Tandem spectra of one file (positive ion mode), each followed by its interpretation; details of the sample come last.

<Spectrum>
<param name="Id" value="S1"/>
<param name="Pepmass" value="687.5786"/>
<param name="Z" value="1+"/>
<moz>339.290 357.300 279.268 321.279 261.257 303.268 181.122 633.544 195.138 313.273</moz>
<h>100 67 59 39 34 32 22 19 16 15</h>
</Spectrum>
Formula only (level 4): C40H78O8, [M+H]+. Retention time: 521 s.

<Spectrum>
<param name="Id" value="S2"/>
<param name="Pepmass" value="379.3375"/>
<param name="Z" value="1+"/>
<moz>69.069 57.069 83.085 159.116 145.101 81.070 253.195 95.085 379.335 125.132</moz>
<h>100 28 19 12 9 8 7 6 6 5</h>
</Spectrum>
Ion formula C28H43+; adduct and structure open. Likely class: Steroids and steroid derivatives. Retention time: 523 s.
Candidates, with the chance of each: 26% Ergosterol, CC(C)C(C)C=CC(C)C1CCC2C3=CC=C4CC(O)CCC4(C)C3CCC21C as [M+H-H2O]+ | 8% CC(C)C(C)C=CC(C)C1CCC2C3C(O)C=C4CC(O)CCC4(C)C3CCC12C as [M+H-2H2O]+ | 4% CC1=C(C=CC2=CCCC3(C)C2CCC3C(C)C=CC(C)C(C)C)CC(O)CC1 as [M+H-H2O]+ | 3% ergosta-7,22-diene-3beta,6beta-diol, CC(C)C(C)C=CC(C)C1CCC2C3=CC(O)C4CC(O)CCC4(C)C3CCC21C as [M+H-2H2O]+ | 59% something else

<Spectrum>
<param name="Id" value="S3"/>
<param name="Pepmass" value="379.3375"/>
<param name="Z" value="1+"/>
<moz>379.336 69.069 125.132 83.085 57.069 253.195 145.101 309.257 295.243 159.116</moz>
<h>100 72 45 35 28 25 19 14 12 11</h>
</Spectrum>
Ion formula C28H43+; adduct and structure open. Likely class: Steroids and steroid derivatives. Retention time: 522 s.
Candidates, with the chance of each: 26% Ergosterol, CC(C)C(C)C=CC(C)C1CCC2C3=CC=C4CC(O)CCC4(C)C3CCC21C as [M+H-H2O]+ | 8% CC(C)C(C)C=CC(C)C1CCC2C3C(O)C=C4CC(O)CCC4(C)C3CCC12C as [M+H-2H2O]+ | 4% CC1=C(C=CC2=CCCC3(C)C2CCC3C(C)C=CC(C)C(C)C)CC(O)CC1 as [M+H-H2O]+ | 3% ergosta-7,22-diene-3beta,6beta-diol, CC(C)C(C)C=CC(C)C1CCC2C3=CC(O)C4CC(O)CCC4(C)C3CCC21C as [M+H-2H2O]+ | 59% something else

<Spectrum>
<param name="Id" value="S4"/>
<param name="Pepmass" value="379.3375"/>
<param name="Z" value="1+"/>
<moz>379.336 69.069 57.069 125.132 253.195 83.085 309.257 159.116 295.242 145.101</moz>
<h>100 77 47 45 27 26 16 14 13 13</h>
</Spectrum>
Ion formula C28H43+; adduct and structure open. Likely class: Steroids and steroid derivatives. Retention time: 525 s.
Candidates, with the chance of each: 26% Ergosterol, CC(C)C(C)C=CC(C)C1CCC2C3=CC=C4CC(O)CCC4(C)C3CCC21C as [M+H-H2O]+ | 8% CC(C)C(C)C=CC(C)C1CCC2C3C(O)C=C4CC(O)CCC4(C)C3CCC12C as [M+H-2H2O]+ | 4% CC1=C(C=CC2=CCCC3(C)C2CCC3C(C)C=CC(C)C(C)C)CC(O)CC1 as [M+H-H2O]+ | 3% ergosta-7,22-diene-3beta,6beta-diol, CC(C)C(C)C=CC(C)C1CCC2C3=CC(O)C4CC(O)CCC4(C)C3CCC21C as [M+H-2H2O]+ | 59% something else

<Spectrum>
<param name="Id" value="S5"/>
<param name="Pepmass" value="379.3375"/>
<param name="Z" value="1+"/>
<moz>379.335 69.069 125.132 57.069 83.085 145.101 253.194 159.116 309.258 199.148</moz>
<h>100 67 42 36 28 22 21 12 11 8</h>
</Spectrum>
Ion formula C28H43+; adduct and structure open. Likely class: Steroids and steroid derivatives. Retention time: 523 s.
Candidates, with the chance of each: 26% Ergosterol, CC(C)C(C)C=CC(C)C1CCC2C3=CC=C4CC(O)CCC4(C)C3CCC21C as [M+H-H2O]+ | 8% CC(C)C(C)C=CC(C)C1CCC2C3C(O)C=C4CC(O)CCC4(C)C3CCC12C as [M+H-2H2O]+ | 4% CC1=C(C=CC2=CCCC3(C)C2CCC3C(C)C=CC(C)C(C)C)CC(O)CC1 as [M+H-H2O]+ | 3% ergosta-7,22-diene-3beta,6beta-diol, CC(C)C(C)C=CC(C)C1CCC2C3=CC(O)C4CC(O)CCC4(C)C3CCC21C as [M+H-2H2O]+ | 59% something else

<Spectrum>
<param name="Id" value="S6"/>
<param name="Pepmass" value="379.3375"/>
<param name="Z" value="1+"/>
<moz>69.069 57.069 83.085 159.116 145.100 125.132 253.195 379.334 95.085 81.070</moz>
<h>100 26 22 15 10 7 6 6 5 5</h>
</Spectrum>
Ion formula C28H43+; adduct and structure open. Likely class: Steroids and steroid derivatives. Retention time: 522 s.
Candidates, with the chance of each: 26% Ergosterol, CC(C)C(C)C=CC(C)C1CCC2C3=CC=C4CC(O)CCC4(C)C3CCC21C as [M+H-H2O]+ | 8% CC(C)C(C)C=CC(C)C1CCC2C3C(O)C=C4CC(O)CCC4(C)C3CCC12C as [M+H-2H2O]+ | 4% CC1=C(C=CC2=CCCC3(C)C2CCC3C(C)C=CC(C)C(C)C)CC(O)CC1 as [M+H-H2O]+ | 3% ergosta-7,22-diene-3beta,6beta-diol, CC(C)C(C)C=CC(C)C1CCC2C3=CC(O)C4CC(O)CCC4(C)C3CCC21C as [M+H-2H2O]+ | 59% something else

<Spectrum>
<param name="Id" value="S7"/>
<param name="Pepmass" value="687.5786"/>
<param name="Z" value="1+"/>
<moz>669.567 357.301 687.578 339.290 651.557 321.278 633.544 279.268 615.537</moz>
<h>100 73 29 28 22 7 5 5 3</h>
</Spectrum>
C40H79O8+ fits the precursor and fragments; [M+H]+ of C40H78O8. Structure not assigned. Retention time: 521 s.

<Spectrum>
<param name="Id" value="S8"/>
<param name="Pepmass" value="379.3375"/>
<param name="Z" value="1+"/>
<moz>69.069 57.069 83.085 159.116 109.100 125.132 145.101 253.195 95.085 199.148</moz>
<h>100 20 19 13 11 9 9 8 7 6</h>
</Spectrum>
Ion formula C28H43+; adduct and structure open. Likely class: Steroids and steroid derivatives. Retention time: 525 s.
Candidates, with the chance of each: 26% Ergosterol, CC(C)C(C)C=CC(C)C1CCC2C3=CC=C4CC(O)CCC4(C)C3CCC21C as [M+H-H2O]+ | 8% CC(C)C(C)C=CC(C)C1CCC2C3C(O)C=C4CC(O)CCC4(C)C3CCC12C as [M+H-2H2O]+ | 4% CC1=C(C=CC2=CCCC3(C)C2CCC3C(C)C=CC(C)C(C)C)CC(O)CC1 as [M+H-H2O]+ | 3% ergosta-7,22-diene-3beta,6beta-diol, CC(C)C(C)C=CC(C)C1CCC2C3=CC(O)C4CC(O)CCC4(C)C3CCC21C as [M+H-2H2O]+ | 59% something else

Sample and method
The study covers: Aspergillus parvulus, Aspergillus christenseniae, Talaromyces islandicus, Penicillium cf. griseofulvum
Instrument: 6545 Q-TOF LC/MS
Study design: Screening of filamentous fungi for production of quinones (toluquinone, terreic acid, anthraquinones) on several agar and liquid media. Extracts of colonies, agar or supernatant were analysed by UHPLC-DAD-QTOF MS to see which strains and media yield the quinones.
Title: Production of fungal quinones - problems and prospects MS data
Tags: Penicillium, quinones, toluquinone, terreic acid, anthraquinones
